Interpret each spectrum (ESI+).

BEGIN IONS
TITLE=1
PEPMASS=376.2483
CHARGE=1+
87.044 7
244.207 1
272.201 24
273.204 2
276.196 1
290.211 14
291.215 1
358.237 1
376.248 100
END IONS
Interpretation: Ion formula probably C22H34NO4+. Observed at 4.1 min.
Assigned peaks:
  87.044 C4H7O2+
  272.201 C18H26NO+ (loss of C4H8O3)
  290.211 C18H28NO2+ (loss of C4H6O2)
  376.248 C22H34NO4+ (precursor)

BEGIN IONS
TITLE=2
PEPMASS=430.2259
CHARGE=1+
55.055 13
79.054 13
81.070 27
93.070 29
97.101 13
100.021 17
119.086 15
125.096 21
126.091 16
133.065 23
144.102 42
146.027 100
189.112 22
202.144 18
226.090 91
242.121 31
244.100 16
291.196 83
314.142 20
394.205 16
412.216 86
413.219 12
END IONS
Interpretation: Ion formula probably C21H36NO6S+. Observed at 4.1 min.
Assigned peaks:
  55.055 C4H7+
  79.054 C6H7+
  81.070 C6H9+
  93.070 C7H9+
  97.101 C7H13+
  100.021 C4H6NS+
  119.086 C9H11+
  125.096 C8H13O+
  126.091 C7H12NO+
  133.065 C9H9O+
  144.102 C7H14NO2+
  146.027 C5H8NO2S+
  189.112 C9H17O4+
  202.144 C10H20NO3+
  226.090 C11H16NO2S+
  242.121 C12H20NO2S+ (loss of C9H16O4)
  244.100 C11H18NO3S+ (loss of C10H18O3)
  291.196 C18H27O3+ (loss of C3H9NO3S)
  314.142 C15H24NO4S+ (loss of C6H12O2)
  394.205 C21H32NO4S+ (loss of 2 H2O)
  412.216 C21H34NO5S+ (loss of H2O)

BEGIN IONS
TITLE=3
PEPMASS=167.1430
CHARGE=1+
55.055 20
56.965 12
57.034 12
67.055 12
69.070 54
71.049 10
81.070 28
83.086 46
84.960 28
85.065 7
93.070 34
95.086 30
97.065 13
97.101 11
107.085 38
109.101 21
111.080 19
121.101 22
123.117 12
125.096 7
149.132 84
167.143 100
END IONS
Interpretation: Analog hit: Citronellic acid | CC(C)=CCCC(C)CC(=O)O | [M+H-H2O]+ | delta +14.0157 | +CH2. That gives C11H19O+. Probably one more CH2 (methylated form or homolog); the site is not known. Observed at 4.4 min.
Assigned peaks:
  55.055 C4H7+ (loss of C7H12O)
  57.034 C3H5O+ (loss of C8H14)
  67.055 C5H7+ (loss of C6H12O)
  69.070 C5H9+ (loss of C6H10O)
  71.049 C4H7O+ (loss of C7H12)
  81.070 C6H9+ (loss of C5H10O)
  83.086 C6H11+ (loss of C5H8O)
  85.065 C5H9O+ (loss of C6H10)
  93.070 C7H9+ (loss of C4H10O)
  95.086 C7H11+ (loss of C4H8O)
  97.065 C6H9O+ (loss of C5H10)
  97.101 C7H13+ (loss of C4H6O)
  107.085 C8H11+ (loss of C3H8O)
  109.101 C8H13+ (loss of C3H6O)
  111.080 C7H11O+ (loss of C4H8)
  121.101 C9H13+ (loss of C2H6O)
  123.117 C9H15+ (loss of C2H4O)
  125.096 C8H13O+ (loss of C3H6)
  149.132 C11H17+ (loss of H2O)
  167.143 C11H19O+ (precursor)

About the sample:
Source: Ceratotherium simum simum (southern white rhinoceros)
Instrument: Q Exactive
Study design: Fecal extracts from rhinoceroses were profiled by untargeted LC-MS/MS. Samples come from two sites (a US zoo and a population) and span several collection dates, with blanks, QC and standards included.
Extract: methanol-water (1:1)
Health: healthy
Method: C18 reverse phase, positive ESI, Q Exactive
Latitude and longitude as deposited: 32.88 N, 117.23 W
Sex: female
Material: feces
Setting: zoo
Title: SD Zoo - Rhino fecal samples 2019
